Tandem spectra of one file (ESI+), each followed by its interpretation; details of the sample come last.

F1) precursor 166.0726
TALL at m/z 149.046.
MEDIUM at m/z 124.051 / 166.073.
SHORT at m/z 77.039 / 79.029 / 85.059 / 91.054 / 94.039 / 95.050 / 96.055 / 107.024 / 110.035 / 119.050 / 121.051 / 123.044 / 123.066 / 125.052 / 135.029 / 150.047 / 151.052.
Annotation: Ion C6H8N5O+, likely [M+H]+ of C6H7N5O; structure open. Class: Imidazopyrimidines. (p = 1.00). RT 0.3 min.
Chance of each structure for C6H7N5O [M+H]+: 0.35 7-MeG, Cn1cnc2nc(N)nc(O)c21; 0.05 1-Methylguanine, Cn1c(N)nc2nc[nH]c2c1=O; 0.60 other
Assigned peaks: 166.073 precursor; 149.046 C6H5N4O+; 124.051 C5H6N3O+; 107.024 C5H3N2O+

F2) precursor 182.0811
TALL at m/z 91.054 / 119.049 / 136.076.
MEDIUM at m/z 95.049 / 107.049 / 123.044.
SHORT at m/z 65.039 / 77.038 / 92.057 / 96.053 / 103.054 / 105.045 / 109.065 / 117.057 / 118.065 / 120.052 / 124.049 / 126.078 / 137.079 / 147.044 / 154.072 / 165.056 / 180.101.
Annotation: Tyrosine, C9H11NO3, [M+H]+, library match (level 2). SMILES NC(Cc1ccc(O)cc1)C(=O)O. RT 0.3 min.
Assigned peaks: 165.056 C9H9O3+; 147.044 C9H7O2+; 136.076 C8H10NO+ tyrosine immonium; 123.044 C7H7O2+; 119.049 C8H7O+; 118.065 C8H8N+; 109.065 C7H9O+ (*Cc1ccc(O)cc1); 107.049 C7H7O+ hydroxybenzyl; 103.054 C8H7+; 95.049 C6H7O+ (*c1ccc(O)cc1); 91.054 C7H7+ benzyl/tropylium; 77.038 C6H5+ phenyl; 65.039 C5H5+

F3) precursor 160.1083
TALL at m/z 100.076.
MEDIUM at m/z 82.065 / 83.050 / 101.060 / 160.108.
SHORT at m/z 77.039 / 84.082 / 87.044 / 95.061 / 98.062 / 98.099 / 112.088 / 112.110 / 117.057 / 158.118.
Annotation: Ion C6H14N3O2+, likely [M+H]+ of C6H13N3O2; structure open. (p = 0.97). RT 0.3 min.
Chance of each structure for C6H13N3O2 [M+H]+: 0.50 delta-guanidinovaleric acid, N=C(N)NCCCCC(=O)O; 0.50 other
Assigned peaks: 160.108 precursor; 112.088 C5H10N3+; 101.060 C5H9O2+; 100.076 C5H10NO+; 84.082 C5H10N+; 83.050 C5H7O+; 82.065 C5H8N+

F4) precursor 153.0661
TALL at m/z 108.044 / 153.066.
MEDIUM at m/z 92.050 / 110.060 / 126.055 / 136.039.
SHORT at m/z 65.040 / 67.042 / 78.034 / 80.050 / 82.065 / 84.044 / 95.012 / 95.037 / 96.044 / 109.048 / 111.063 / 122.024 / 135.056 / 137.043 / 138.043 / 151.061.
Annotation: N1-Methyl-2-pyridone-5-carboxamide, Cn1cc(C(N)=O)ccc1=O; C7H8N2O2, [M+H]+. No standard was run. Class: Pyridines and derivatives. (p = 0.97). RT 0.4 min.
Chance of each structure for C7H8N2O2 [M+H]+: 0.97 N1-Methyl-2-pyridone-5-carboxamide, Cn1cc(C(N)=O)ccc1=O; 0.03 other
Assigned peaks: 136.039 C7H6NO2+; 135.056 C7H7N2O+; 126.055 C6H8NO2+; 122.024 C6H4NO2+; 110.060 C6H8NO+; 108.044 C6H6NO+; 96.044 C5H6NO+; 92.050 C6H6N+; 84.044 C4H6NO+; 80.050 C5H6N+; 78.034 C5H4N+

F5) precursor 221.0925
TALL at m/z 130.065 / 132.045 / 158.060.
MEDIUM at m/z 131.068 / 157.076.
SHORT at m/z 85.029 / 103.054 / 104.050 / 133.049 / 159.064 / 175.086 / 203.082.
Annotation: Ion C11H13N2O3+, likely [M+H]+ of C11H12N2O3; structure open. Class: Indoles and derivatives. (p = 0.99). RT 0.4 min.
Chance of each structure for C11H12N2O3 [M+H]+: 0.39 Oxindolylalanine, NC(CC1C(=O)Nc2ccccc21)C(=O)O; 0.05 2-amino-3-(3-hydroxyindol-3-yl)propanoic acid, NC(CC1(O)C=Nc2ccccc21)C(=O)O; 0.04 2-(3-amino-2-oxo-3,4-dihydro-1H-quinolin-4-yl)acetic acid, NC1C(=O)Nc2ccccc2C1CC(=O)O; 0.03 NC1CC2(O)C(O)c3ccccc3N2C1=O (in silico); 0.49 other
Assigned peaks: 175.086 C10H11N2O+; 158.060 C10H8NO+; 157.076 C10H9N2+; 132.045 C8H6NO+; 130.065 C9H8N+

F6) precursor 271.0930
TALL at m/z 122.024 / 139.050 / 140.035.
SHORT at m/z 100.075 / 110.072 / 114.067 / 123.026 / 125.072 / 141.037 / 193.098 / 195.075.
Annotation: Ion C11H15N2O6+, likely [M+H]+ of C11H14N2O6; structure open. (p = 0.98). RT 0.4 min.
Chance of each structure for C11H14N2O6 [M+H]+: 0.25 NC(=O)c1cccn(C2OC(CO)C(O)C2O)c1=O; 0.07 1 Beta-ribofuranosylpyridin-4-one 3-carboxamide, NC(=O)c1cn(C2OC(CO)C(O)C2O)ccc1=O; 0.68 other
Assigned peaks: 140.035 C6H6NO3+; 139.050 C6H7N2O2+; 122.024 C6H4NO2+

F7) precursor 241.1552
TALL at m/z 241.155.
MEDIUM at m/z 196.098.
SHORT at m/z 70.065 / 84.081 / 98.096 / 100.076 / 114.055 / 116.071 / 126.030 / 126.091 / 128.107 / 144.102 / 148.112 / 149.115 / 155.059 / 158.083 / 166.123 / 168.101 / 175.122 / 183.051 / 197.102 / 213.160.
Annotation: Composition C12H21N2O3+; not identified further. (p = 0.95). RT 0.4 min.
Assigned peaks: 241.155 precursor; 213.160 C11H21N2O2+; 196.098 C10H14NO3+; 166.123 C10H16NO+; 148.112 C10H14N+; 144.102 C7H14NO2+; 128.107 C7H14NO+; 126.091 C7H12NO+; 116.071 C5H10NO2+; 114.055 C5H8NO2+; 100.076 C5H10NO+; 98.096 C6H12N+; 84.081 C5H10N+; 70.065 C4H8N+

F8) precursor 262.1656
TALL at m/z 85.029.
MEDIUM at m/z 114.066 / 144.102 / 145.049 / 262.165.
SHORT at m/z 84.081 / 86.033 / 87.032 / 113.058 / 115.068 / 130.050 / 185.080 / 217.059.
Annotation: [M+H]+ of CAR 5:0;O, C12H23NO5 (rule-based lipid annotation). The places of the oxygens and of any double bond are not determined. RT 0.4 min.
Assigned peaks: 262.165 precursor; 145.049 C6H9O4+; 144.102 C7H14NO2+; 85.029 C4H5O2+

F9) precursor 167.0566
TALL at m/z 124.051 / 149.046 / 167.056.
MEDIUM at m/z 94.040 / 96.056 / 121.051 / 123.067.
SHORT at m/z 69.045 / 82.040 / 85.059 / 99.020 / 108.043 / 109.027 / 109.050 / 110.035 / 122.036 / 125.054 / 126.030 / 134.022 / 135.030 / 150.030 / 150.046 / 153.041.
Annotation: Composition C6H7N4O2+; not identified further. (p = 1.00). RT 0.4 min.
Assigned peaks: 167.056 precursor; 150.030 C6H4N3O2+; 149.046 C6H5N4O+; 135.030 C5H3N4O+; 124.051 C5H6N3O+; 123.067 C5H7N4+; 121.051 C5H5N4+; 96.056 C4H6N3+; 94.040 C4H4N3+; 69.045 C3H5N2+

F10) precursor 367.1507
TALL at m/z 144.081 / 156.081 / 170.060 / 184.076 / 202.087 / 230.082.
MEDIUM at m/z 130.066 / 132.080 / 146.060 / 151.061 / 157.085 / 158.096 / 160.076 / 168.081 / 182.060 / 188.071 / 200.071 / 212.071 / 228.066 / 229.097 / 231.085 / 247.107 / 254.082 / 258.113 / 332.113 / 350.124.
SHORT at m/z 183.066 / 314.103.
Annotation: Level 3: C17H22N2O7 | [M+H]+ | 1-beta-D-Glucopyranosyl-L-tryptophan or isomer | NC(Cc1cn(C2OC(CO)C(O)C(O)C2O)c2ccccc12)C(=O)O. Compound class: Nucleosides, nucleotides, and analogues / Nucleoside and nucleotide analogues. RT 0.5 min.
Assigned peaks: 332.113 C17H18NO6+; 314.103 C17H16NO5+; 258.113 C15H16NO3+; 230.082 C13H12NO3+; 229.097 C13H13N2O2+; 202.087 C12H12NO2+; 200.071 C12H10NO2+; 188.071 C11H10NO2+; 184.076 C12H10NO+; 182.060 C12H8NO+; 170.060 C11H8NO+; 168.081 C12H10N+; 160.076 C10H10NO+; 158.096 C11H12N+; 156.081 C11H10N+; 146.060 C9H8NO+; 144.081 C10H10N+; 132.080 C9H10N+; 130.066 C9H8N+

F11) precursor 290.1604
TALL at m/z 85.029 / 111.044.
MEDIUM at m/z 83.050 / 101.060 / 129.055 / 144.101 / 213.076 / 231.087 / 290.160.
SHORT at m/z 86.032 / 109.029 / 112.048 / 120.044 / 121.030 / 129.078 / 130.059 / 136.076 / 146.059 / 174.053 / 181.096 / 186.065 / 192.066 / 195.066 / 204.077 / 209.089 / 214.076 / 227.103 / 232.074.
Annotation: CAR 6:1;O2, C13H23NO6, [M+H]+; acylcarnitine by its class-specific fragments. RT 0.5 min.
Assigned peaks: 290.160 precursor; 231.087 C10H15O6+; 213.076 C10H13O5+; 144.101 C7H14NO2+; 136.076 C8H10NO+; 129.055 C6H9O3+; 111.044 C6H7O2+; 109.029 C6H5O2+; 101.060 C5H9O2+; 85.029 C4H5O2+; 83.050 C5H7O+

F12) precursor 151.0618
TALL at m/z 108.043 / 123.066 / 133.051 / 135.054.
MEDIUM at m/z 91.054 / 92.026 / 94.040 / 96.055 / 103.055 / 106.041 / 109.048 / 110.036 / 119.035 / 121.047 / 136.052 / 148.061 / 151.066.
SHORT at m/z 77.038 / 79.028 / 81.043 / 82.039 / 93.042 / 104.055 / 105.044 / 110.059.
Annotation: Composition C6H7N4O+; not identified further. (p = 0.99). RT 0.5 min.
Assigned peaks: 133.051 C6H5N4+; 123.066 C5H7N4+; 119.035 C5H3N4+; 110.036 C4H4N3O+; 108.043 C4H4N4+•; 106.041 C5H4N3+; 96.055 C4H6N3+; 94.040 C4H4N3+; 82.039 C3H4N3+; 79.028 C4H3N2+

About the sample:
Species: Homo sapiens
Instrument: maXis
Preparation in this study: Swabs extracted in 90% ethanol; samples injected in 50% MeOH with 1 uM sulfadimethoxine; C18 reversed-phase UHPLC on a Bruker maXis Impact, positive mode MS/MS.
Sample: treatment: after probiotic supplement; method: C18 RP-UHPLC, positive, Bruker maXis Impact; clinical group: pregnant; material: urine
Dataset: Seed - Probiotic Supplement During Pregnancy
